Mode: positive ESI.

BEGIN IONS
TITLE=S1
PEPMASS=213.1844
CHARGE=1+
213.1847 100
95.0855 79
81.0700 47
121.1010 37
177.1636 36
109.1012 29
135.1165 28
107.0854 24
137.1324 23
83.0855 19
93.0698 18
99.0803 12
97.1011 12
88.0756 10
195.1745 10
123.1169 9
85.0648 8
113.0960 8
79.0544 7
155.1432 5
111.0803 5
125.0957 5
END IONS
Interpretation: Fragment formulas: 177.1636 C13H21+, 135.1165 C10H15+, 109.1012 C8H13+, 107.0854 C8H11+, 95.0855 C7H11+, 81.0700 C6H9+. Ion C13H25O2+, likely [M+H]+ of C13H24O2; structure open. (p = 0.91). Retention 261 s.

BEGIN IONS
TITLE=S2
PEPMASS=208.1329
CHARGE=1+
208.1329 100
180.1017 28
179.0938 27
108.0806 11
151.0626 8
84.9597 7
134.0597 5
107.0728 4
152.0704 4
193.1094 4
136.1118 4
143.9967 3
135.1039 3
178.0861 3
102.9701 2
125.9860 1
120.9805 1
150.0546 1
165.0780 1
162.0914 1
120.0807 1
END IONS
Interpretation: Main product ions: 180.1017 C10H14NO2+, 178.0861 C10H12NO2+, 162.0914 C10H12NO+, 150.0546 C8H8NO2+, 136.1118 C9H14N+, 134.0597 C8H8NO+. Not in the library, but it fragments like m-Cumenyl methylcarbamate (CNC(=O)Oc1cccc(C(C)C)c1) offset by +14.0157 = +CH2. Likely C12H17NO2, observed as [M+H]+. Suggests one more CH2 (methylated form or homolog). The link is tentative. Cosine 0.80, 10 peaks. Retention 274 s.

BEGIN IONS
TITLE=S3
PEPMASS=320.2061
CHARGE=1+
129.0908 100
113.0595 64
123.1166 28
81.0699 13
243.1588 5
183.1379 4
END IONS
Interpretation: Peaks explained: 243.1588 C13H23O4+, 129.0908 C7H13O2+, 123.1166 C9H15+, 113.0595 C6H9O2+, 81.0699 C6H9+. Composition C15H30NO6+; not identified further. (p = 1.00). Retention 261 s.

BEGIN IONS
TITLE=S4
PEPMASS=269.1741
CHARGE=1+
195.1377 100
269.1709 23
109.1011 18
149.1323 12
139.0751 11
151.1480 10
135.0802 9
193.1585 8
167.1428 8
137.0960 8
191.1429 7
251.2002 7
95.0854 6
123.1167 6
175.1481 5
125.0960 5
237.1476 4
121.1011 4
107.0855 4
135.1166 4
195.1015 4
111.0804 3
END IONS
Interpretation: Fragment formulas: 195.1377 C12H19O2+, 151.1480 C11H19+, 149.1323 C11H17+, 139.0751 C8H11O2+, 135.0802 C9H11O+, 109.1011 C8H13+. Ion C15H25O4+, likely [M+H]+ of C15H24O4; structure open. (p = 0.91). Retention 275 s.

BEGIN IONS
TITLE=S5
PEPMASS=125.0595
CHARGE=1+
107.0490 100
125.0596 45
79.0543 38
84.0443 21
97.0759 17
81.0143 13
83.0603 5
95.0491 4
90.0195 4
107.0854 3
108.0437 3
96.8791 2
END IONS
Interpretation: Peaks explained: 107.0490 C7H7O+, 79.0543 C6H7+. Ion C7H9O2+, likely [M+H]+ of C7H8O2; structure open. (p = 0.97). Retention 316 s.
Chance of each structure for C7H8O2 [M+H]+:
  3-methylcatechol, Cc1cccc(O)c1O (0.26)
  other (0.74)

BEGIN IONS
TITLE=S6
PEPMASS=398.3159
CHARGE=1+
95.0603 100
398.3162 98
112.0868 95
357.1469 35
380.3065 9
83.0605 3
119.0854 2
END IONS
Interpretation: Fragments: 112.0868 C5H10N3+, 95.0603 C5H7N2+. Ion C25H40N3O+, likely [M+H]+ of C25H39N3O; structure open. Class: Fatty Acyls. (p = 0.95). Retention 294 s.

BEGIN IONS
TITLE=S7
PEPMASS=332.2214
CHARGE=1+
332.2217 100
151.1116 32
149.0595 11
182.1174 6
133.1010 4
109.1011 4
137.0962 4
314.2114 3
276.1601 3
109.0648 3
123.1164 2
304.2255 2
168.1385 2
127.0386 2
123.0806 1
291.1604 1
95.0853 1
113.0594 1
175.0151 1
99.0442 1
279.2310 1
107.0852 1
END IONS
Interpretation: Peaks explained: 182.1174 C10H16NO2+, 151.1116 C10H15O+, 149.0595 C9H9O2+, 137.0962 C9H13O+, 133.1010 C10H13+, 109.1011 C8H13+. Composition C20H30NO3+; not identified further. (p = 0.98). Retention 302 s.

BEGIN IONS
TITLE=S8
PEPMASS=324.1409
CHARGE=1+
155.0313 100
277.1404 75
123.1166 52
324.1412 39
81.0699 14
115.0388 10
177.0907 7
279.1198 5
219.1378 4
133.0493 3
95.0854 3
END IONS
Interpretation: Fragment formulas: 279.1198 C13H20NaO5+, 177.0907 C11H13O2+, 155.0313 C5H8NaO4+, 123.1166 C9H15+, 115.0388 C5H7O3+, 81.0699 C6H9+. Ion C14H23NNaO6+, likely [M+Na]+ of C14H23NO6; structure open. Class: Fatty Acyls. (p = 0.96). Retention 272 s.

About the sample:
Species: Homo sapiens
Acquired on: Q Exactive
Clinical group: no disease reported
Method: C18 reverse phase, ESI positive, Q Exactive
Extract: methanol-water (1:1)
Material: tooth powder
Project: phase2 1000 teeth
MassIVE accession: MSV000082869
